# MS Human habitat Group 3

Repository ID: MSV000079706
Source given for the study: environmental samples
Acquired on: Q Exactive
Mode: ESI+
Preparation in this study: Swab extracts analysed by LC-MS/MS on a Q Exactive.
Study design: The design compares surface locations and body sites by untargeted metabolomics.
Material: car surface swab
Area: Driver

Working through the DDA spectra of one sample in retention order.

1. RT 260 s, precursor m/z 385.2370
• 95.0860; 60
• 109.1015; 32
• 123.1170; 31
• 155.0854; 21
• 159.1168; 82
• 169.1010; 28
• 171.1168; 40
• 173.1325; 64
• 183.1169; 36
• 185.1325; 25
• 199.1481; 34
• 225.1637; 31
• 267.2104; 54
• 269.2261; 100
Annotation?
Fragments: 269.2261 C20H29+, 173.1325 C13H17+, 159.1168 C12H15+. Ion formula C24H33O4+; adduct and structure open. (p = 1.00)

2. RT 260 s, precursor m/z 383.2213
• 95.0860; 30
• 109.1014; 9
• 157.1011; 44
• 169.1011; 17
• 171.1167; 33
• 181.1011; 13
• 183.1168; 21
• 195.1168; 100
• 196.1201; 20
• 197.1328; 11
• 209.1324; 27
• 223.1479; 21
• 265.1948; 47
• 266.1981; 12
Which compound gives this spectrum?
Ion formula C24H31O4+; adduct and structure open. (p = 0.99)

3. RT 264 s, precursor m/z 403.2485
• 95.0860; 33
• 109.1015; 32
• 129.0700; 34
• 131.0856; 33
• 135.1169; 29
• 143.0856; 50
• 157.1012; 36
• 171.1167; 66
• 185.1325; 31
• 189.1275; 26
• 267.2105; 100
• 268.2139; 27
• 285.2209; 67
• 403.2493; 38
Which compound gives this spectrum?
Ion formula C24H35O5+; adduct and structure open. (p = 1.00)

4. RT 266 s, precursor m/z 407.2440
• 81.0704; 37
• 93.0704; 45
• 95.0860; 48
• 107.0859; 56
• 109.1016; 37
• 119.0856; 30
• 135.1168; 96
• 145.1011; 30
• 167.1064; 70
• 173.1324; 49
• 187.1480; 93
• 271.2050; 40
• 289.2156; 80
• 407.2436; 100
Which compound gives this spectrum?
Main product ions: 289.2156 C19H29O2+, 187.1480 C14H19+, 167.1064 C10H15O2+, 135.1168 C10H15+. Ion formula probably C23H35O6+. (p = 0.57)

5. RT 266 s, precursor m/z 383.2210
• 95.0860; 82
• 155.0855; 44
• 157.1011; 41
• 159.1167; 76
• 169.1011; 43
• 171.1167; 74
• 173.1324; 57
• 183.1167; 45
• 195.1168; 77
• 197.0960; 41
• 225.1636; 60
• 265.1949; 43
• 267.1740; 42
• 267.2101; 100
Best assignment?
Ion formula C24H31O4+; adduct and structure open. Class: Prenol lipids. (p = 0.99)

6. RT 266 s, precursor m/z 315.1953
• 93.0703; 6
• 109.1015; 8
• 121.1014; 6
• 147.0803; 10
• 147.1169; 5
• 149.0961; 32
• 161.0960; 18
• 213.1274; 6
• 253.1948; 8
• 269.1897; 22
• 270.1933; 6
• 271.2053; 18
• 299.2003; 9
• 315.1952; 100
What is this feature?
Ion formula C20H27O3+; adduct and structure open. Class: Prenol lipids. (p = 1.00)

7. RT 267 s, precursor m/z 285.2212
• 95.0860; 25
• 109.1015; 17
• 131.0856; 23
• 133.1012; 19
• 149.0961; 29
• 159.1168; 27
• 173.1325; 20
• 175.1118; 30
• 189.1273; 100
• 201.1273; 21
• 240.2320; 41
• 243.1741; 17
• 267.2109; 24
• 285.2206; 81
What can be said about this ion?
Assigned ions: 267.2109 C20H27+, 189.1273 C13H17O+, 175.1118 C12H15O+, 159.1168 C12H15+, 149.0961 C10H13O+, 95.0860 C7H11+. Ion formula C20H29O+; adduct and structure open. (p = 1.00)

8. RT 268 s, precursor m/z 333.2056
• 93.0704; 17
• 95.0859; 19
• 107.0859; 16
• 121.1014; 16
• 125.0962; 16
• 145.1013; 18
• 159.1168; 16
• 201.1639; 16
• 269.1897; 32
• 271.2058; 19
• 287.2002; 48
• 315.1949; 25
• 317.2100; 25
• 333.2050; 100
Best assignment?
Ion formula C20H29O4+; adduct and structure open. (p = 1.00)

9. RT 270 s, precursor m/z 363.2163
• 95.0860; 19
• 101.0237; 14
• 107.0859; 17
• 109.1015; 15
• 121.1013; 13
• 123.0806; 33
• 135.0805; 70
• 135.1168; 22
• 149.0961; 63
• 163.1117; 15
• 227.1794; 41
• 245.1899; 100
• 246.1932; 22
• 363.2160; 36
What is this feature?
Likely formula C21H30O5 ([M+H]+, ion C21H31O5+). (p = 0.98).
Structure candidates for C21H30O5 [M+H]+, most likely first: CC1(COC(=O)CCC(=O)O)CCCC2(C)C3CCC(=O)C=C3CCC12: 0.12 | C=CC1CCC23CCC(=O)C2C(C(C)CC3)C(OC(=O)COC(C)=O)C1: 0.06 | other: 0.82

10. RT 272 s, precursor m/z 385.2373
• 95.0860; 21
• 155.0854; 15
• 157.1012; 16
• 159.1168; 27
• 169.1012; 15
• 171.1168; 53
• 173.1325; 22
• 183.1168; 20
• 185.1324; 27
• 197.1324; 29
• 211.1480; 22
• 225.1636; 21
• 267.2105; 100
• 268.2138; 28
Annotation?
Ion formula C24H33O4+; adduct and structure open. (p = 1.00)

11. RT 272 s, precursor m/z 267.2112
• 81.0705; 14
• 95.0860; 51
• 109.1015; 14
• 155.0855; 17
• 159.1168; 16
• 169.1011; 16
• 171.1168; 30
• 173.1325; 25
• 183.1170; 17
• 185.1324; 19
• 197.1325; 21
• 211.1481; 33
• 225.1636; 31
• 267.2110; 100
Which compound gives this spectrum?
Main product ions: 225.1636 C17H21+, 211.1481 C16H19+, 95.0860 C7H11+. Ion formula C20H27+; adduct and structure open. (p = 1.00)

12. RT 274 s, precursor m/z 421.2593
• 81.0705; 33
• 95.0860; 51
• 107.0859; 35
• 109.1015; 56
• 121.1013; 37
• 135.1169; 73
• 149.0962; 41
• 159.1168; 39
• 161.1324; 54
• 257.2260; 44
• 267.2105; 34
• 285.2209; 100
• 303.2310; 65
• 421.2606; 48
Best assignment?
Ion formula C24H37O6+; adduct and structure open. (p = 0.98)

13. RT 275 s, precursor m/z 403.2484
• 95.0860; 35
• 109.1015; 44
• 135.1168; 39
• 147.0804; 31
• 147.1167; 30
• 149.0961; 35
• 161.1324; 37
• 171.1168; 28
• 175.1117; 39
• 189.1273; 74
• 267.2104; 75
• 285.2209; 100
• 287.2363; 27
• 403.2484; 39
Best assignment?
Ion formula C24H35O5+; adduct and structure open. (p = 1.00)

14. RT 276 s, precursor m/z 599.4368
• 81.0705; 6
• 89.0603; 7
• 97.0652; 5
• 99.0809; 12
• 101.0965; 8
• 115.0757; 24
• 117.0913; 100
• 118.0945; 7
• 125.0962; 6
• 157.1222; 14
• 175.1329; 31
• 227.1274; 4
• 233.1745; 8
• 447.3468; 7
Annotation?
Fragment formulas: 233.1745 C12H25O4+, 175.1329 C9H19O3+, 157.1222 C9H17O2+, 117.0913 C6H13O2+, 115.0757 C6H11O2+, 99.0809 C6H11O+. PPG (10), CC(O)COC(C)COC(C)COC(C)COC(C)COC(C)COC(C)COC(C)COC(C)COC(C)CO or a close isomer (C30H62O11, [M+H]+). Class: Organooxygen compounds. (p = 0.94).
Structure candidates for C30H62O11 [M+H]+, most likely first: PPG (10), CC(O)COC(C)COC(C)COC(C)COC(C)COC(C)COC(C)COC(C)COC(C)COC(C)CO: 0.49 | CC(O)COC(C)COC(C)COC(C)COC(C)COCC(C)OCC(C)OCC(C)OCC(C)OCC(C)O: 0.09 | other: 0.42

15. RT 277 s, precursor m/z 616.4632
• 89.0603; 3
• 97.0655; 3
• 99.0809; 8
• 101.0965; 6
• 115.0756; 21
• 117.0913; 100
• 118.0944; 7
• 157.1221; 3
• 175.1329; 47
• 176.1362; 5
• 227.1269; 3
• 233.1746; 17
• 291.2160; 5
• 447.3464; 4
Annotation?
PPG (10), CC(O)COC(C)COC(C)COC(C)COC(C)COC(C)COC(C)COC(C)COC(C)COC(C)CO or a close isomer (C30H62O11, [M+NH4]+). (p = 0.94).
Structure candidates for C30H62O11 [M+NH4]+, most likely first: PPG (10), CC(O)COC(C)COC(C)COC(C)COC(C)COC(C)COC(C)COC(C)COC(C)COC(C)CO: 0.47 | CC(O)COC(C)COC(C)COC(C)COC(C)COCC(C)OCC(C)OCC(C)OCC(C)OCC(C)O: 0.10 | other: 0.43

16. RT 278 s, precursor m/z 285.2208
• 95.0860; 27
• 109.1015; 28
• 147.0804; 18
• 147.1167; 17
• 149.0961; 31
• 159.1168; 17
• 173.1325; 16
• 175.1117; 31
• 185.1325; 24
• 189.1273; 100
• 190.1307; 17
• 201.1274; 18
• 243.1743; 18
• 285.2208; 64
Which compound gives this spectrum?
Fragment formulas: 189.1273 C13H17O+, 175.1117 C12H15O+, 149.0961 C10H13O+. Ion formula C20H29O+; adduct and structure open. (p = 1.00) Co-elutes with 13, which gives this ion as a fragment: possibly formed in the source.

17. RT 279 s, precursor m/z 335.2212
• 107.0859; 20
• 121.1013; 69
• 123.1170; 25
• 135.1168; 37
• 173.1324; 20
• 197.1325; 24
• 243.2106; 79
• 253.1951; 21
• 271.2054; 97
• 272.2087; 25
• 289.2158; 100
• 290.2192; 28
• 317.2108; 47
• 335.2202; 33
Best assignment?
Fragment formulas: 289.2158 C19H29O2+, 271.2054 C19H27O+, 243.2106 C18H27+, 121.1013 C9H13+. Ion formula C20H31O4+; adduct and structure open. (p = 1.00)

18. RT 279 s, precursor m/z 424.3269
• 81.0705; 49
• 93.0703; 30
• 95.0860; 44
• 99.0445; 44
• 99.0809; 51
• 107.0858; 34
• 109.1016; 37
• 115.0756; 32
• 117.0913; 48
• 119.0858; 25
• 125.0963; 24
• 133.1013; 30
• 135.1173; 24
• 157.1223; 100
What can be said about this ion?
Likely formula C21H42O7 ([M+NH4]+, ion C21H46NO7+). Class: Organooxygen compounds. (p = 0.91).
Structure candidates for C21H42O7 [M+NH4]+, most likely first: C=CCOCC(C)OCC(C)OCC(C)OCC(C)OCC(C)OCC(C)O: 0.41 | other: 0.59

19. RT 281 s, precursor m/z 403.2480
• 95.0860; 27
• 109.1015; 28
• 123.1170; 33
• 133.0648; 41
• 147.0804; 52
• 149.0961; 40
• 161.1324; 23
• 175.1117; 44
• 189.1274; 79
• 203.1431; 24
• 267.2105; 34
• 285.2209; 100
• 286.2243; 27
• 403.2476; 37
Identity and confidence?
Peaks explained: 285.2209 C20H29O+, 189.1274 C13H17O+, 175.1117 C12H15O+, 149.0961 C10H13O+, 147.0804 C10H11O+, 133.0648 C9H9O+. Ion formula C24H35O5+; adduct and structure open. Class: Prenol lipids. (p = 0.99)

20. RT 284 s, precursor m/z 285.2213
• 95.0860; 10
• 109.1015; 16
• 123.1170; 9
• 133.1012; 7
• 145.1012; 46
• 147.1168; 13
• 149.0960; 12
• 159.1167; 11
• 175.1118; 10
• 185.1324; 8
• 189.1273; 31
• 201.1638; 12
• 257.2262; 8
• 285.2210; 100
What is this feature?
Fragment formulas: 189.1273 C13H17O+, 145.1012 C11H13+. Ion formula C20H29O+; adduct and structure open. (p = 1.00)

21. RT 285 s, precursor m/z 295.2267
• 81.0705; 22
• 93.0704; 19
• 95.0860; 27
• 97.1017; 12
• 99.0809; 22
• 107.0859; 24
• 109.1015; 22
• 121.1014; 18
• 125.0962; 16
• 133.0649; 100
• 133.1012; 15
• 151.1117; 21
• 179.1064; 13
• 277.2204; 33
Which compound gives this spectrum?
Peaks explained: 133.0649 C9H9O+, 107.0859 C8H11+, 95.0860 C7H11+. Likely formula C18H30O3 ([M+H]+, ion C18H31O3+). (p = 0.91)

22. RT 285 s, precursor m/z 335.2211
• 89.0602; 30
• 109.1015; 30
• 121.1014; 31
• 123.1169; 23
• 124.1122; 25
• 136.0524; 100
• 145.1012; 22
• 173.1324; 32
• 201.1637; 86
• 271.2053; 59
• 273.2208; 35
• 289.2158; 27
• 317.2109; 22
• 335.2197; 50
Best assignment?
Likely formula C20H30O4 ([M+H]+, ion C20H31O4+). (p = 0.96)

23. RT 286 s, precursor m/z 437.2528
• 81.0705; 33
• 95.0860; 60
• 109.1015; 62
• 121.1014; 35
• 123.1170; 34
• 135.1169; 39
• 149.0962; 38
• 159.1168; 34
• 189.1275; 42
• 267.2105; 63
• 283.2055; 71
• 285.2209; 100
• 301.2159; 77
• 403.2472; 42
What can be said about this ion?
Fragments: 301.2159 C20H29O2+, 285.2209 C20H29O+, 283.2055 C20H27O+, 267.2105 C20H27+, 109.1015 C8H13+, 95.0860 C7H11+. Ion formula probably C24H37O7+. (p = 0.86)

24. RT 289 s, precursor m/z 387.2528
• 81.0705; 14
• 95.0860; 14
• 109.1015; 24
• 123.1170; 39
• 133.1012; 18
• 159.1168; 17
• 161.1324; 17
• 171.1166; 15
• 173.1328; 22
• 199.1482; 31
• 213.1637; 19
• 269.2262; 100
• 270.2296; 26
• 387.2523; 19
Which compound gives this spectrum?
Ion formula probably C24H35O4+. (p = 0.79)

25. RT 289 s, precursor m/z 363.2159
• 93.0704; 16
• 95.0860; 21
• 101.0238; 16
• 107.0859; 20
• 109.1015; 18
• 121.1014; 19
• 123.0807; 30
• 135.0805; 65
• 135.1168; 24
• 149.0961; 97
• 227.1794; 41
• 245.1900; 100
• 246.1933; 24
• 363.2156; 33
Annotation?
Likely formula C21H30O5 ([M+H]+, ion C21H31O5+). (p = 0.98).
Structure candidates for C21H30O5 [M+H]+, most likely first: CC1(COC(=O)CCC(=O)O)CCCC2(C)C3CCC(=O)C=C3CCC12: 0.12 | C=CC1CCC23CCC(=O)C2C(C(C)CC3)C(OC(=O)COC(C)=O)C1: 0.06 | other: 0.82

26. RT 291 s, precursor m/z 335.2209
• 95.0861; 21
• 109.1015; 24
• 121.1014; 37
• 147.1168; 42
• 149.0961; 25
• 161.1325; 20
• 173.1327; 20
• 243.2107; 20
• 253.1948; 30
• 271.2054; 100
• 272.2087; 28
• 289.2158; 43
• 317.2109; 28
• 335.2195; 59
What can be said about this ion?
C20H30O4, [M+H]+: C=CC1(C)CC(O)C2(CCC3C(C)(C(=O)O)CCCC3(C)C2=O)C1 or an isomer (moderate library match). Compound class: Organic oxygen compounds > Organooxygen compounds.

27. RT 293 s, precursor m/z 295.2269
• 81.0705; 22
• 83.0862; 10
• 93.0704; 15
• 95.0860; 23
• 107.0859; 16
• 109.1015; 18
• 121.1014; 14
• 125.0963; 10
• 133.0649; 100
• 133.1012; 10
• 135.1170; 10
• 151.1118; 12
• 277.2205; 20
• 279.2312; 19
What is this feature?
Ion formula C18H31O3+; adduct and structure open. (p = 1.00)

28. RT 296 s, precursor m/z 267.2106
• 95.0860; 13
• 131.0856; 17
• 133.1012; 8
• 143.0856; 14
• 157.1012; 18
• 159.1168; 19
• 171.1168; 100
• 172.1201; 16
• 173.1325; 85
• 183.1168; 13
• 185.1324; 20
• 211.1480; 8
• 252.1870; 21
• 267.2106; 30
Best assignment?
Ion formula C20H27+; adduct and structure open. (p = 1.00)

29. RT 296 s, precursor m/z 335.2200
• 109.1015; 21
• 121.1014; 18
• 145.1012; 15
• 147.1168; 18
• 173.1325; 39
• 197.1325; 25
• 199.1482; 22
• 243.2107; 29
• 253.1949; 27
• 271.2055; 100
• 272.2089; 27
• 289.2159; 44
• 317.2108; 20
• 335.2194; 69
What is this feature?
[M+H]+ of C20H30O4; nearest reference C12(CCC3C(C)(C(=O)O)CCCC3(C)C1=O)CC(C)(C=C)CC2O, or a close isomer.

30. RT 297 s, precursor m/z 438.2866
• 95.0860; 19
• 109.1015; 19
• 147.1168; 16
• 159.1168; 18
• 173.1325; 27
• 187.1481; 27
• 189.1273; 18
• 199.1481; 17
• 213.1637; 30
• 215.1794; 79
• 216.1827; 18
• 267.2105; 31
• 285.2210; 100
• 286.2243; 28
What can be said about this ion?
Assigned ions: 285.2210 C20H29O+, 215.1794 C16H23+, 213.1637 C16H21+, 187.1481 C14H19+. Likely formula C24H36O6 ([M+NH4]+, ion C24H40NO6+). (p = 0.93)
